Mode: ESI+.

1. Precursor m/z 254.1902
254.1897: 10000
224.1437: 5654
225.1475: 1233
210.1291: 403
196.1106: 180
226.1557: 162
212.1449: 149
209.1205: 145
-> Ion formula C18H24N+; adduct and structure open. It comes off at 4.2 min.
Peak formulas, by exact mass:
  254.1897 C18H24N+ precursor
  224.1437 C16H18N+ loss of C2H6
  210.1291 C15H16N+ loss of C3H8

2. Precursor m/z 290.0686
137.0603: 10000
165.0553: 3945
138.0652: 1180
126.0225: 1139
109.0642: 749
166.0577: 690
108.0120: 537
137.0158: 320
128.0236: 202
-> Ion C11H16NO6S+, likely [M+H]+ of C11H15NO6S; structure open. It comes off at 2.6 min.
Peak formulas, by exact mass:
  165.0553 C9H9O3+ loss of C2H7NO3S
  137.0603 C8H9O2+ loss of C3H7NO4S
  126.0225 C2H8NO3S+ loss of C9H8O3
  109.0642 C7H9O+ loss of C4H7NO5S
  108.0120 C2H6NO2S+ loss of C9H10O4

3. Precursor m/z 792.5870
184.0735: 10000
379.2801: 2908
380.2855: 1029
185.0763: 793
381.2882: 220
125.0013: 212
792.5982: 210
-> ether phosphatidylcholine; PC O-38:6; C46H82NO7P; [M+H]+. Sum composition; the individual chains are not resolved. It comes off at 7.4 min.
Peak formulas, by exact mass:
  792.5982 C46H83NO7P+ precursor
  184.0735 C5H15NO4P+

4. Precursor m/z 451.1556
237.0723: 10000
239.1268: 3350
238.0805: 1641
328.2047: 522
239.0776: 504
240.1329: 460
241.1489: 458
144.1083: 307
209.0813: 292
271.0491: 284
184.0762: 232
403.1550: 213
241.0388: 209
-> No annotation. It comes off at 2.8 min.

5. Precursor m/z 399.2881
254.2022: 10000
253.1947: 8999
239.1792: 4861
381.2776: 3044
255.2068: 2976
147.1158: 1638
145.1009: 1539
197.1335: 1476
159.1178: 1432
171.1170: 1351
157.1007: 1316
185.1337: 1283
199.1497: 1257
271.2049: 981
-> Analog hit: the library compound | CC(CCC(=O)O)C1C(O)CC2C3C(O)CC4CC(O)CCC4(C)C3CCC21C | [M+H-2H2O]+ | delta +26.0157 | +C2H2. 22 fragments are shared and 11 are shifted. That gives C26H39O3+. Reads as C2H2 more (two carbons and a double bond). The scaffold is a hypothesis. It comes off at 5.3 min.
Peak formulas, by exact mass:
  381.2776 C26H37O2+ loss of H2O
  253.1947 C19H25+ loss of C7H14O3
  239.1792 C18H23+ loss of C8H16O3
  197.1335 C15H17+
  171.1170 C13H15+
  159.1178 C12H15+
  157.1007 C12H13+
  147.1158 C11H15+
  145.1009 C11H13+

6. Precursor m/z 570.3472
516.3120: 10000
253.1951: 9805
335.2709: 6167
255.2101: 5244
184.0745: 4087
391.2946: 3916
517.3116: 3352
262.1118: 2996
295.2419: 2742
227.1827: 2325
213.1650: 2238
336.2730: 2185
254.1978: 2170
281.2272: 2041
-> Level 4: C30H52NO7S+. It comes off at 5.0 min.
Peak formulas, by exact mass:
  516.3120 C30H46NO4S+ loss of 3 H2O
  295.2419 C22H31+
  262.1118 C11H20NO4S+
  255.2101 C19H27+
  253.1951 C19H25+
  227.1827 C14H27S+
  213.1650 C16H21+
  184.0745 C12H10NO+

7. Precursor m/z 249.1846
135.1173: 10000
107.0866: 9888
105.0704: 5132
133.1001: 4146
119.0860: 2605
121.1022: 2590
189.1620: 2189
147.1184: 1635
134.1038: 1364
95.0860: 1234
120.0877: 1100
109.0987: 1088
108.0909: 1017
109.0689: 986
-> Ion formula C16H25O2+; adduct and structure open. It comes off at 5.7 min.
Peak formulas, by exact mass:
  189.1620 C14H21+ loss of C2H4O2
  135.1173 C10H15+ loss of C6H10O2
  133.1001 C10H13+ loss of C6H12O2
  121.1022 C9H13+ loss of C7H12O2
  119.0860 C9H11+ loss of C7H14O2
  107.0866 C8H11+ loss of C8H14O2
  105.0704 C8H9+ loss of C8H16O2
  95.0860 C7H11+ loss of C9H14O2

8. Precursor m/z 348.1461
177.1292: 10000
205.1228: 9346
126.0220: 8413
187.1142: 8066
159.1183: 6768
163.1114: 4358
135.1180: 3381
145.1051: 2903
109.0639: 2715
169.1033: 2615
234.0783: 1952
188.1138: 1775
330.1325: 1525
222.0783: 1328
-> Ion formula C15H26NO6S+; adduct and structure open. It comes off at 3.2 min.
Candidates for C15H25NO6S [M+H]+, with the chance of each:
  CC(=CCC(=O)NCCS(=O)(=O)O)CCC=C(C)CCC(=O)O (in silico), p=0.10
  other, p=0.90
Peak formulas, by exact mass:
  234.0783 C9H16NO4S+ loss of C6H10O2
  222.0783 C8H16NO4S+ loss of C7H10O2
  205.1228 C13H17O2+ loss of C2H9NO4S
  187.1142 C10H19OS+ loss of C5H7NO5
  177.1292 C9H21OS+ loss of C6H5NO5
  169.1033 C10H17S+ loss of C5H9NO6
  163.1114 C11H15O+ loss of C4H11NO5S
  145.1051 C8H17S+
  126.0220 C2H8NO3S+
  109.0639 C7H9O+

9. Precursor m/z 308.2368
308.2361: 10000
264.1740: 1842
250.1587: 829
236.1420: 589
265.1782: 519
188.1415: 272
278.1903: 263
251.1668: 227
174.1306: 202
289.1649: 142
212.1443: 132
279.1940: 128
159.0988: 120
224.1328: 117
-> Ion formula C22H30N+; adduct and structure open. It comes off at 5.0 min.
Peak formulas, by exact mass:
  308.2361 C22H30N+ precursor
  278.1903 C20H24N+ loss of C2H6
  264.1740 C19H22N+ loss of C3H8
  250.1587 C18H20N+ loss of C4H10
  236.1420 C17H18N+ loss of C5H12
  212.1443 C15H18N+ loss of C7H12

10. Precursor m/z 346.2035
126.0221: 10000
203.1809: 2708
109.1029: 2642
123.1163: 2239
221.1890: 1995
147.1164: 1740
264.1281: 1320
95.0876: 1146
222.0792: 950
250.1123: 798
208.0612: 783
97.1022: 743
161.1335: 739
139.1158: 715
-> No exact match. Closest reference: FA 18:2 amide of taurine ([M+H]+ 388.2516), shifted by -42.0470 (-C3H6). 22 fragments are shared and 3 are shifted. Likely C17H31NO4S, observed as [M+H]+. The formula is firmer than the structure. It comes off at 5.1 min.
Peak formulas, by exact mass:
  221.1890 C15H25O+ loss of C2H7NO3S
  203.1809 C12H27S+ loss of C5H5NO4
  161.1335 C12H17+ loss of C5H15NO4S
  147.1164 C11H15+ loss of C6H17NO4S
  126.0221 C2H8NO3S+
  123.1163 C9H15+
  97.1022 C7H13+

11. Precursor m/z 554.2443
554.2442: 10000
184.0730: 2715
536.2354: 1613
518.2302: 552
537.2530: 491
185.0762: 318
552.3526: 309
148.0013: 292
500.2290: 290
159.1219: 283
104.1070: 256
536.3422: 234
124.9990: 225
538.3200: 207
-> Formula only (level 4): C27H33FN7O3P, [M+H]+. It comes off at 4.3 min.

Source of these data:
Source given for the study: animalia
Mass spectrometer: maXis
Preparation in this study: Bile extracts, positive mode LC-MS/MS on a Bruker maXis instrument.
Material: bile
Method: positive mode LC-MS/MS, maXis
Study: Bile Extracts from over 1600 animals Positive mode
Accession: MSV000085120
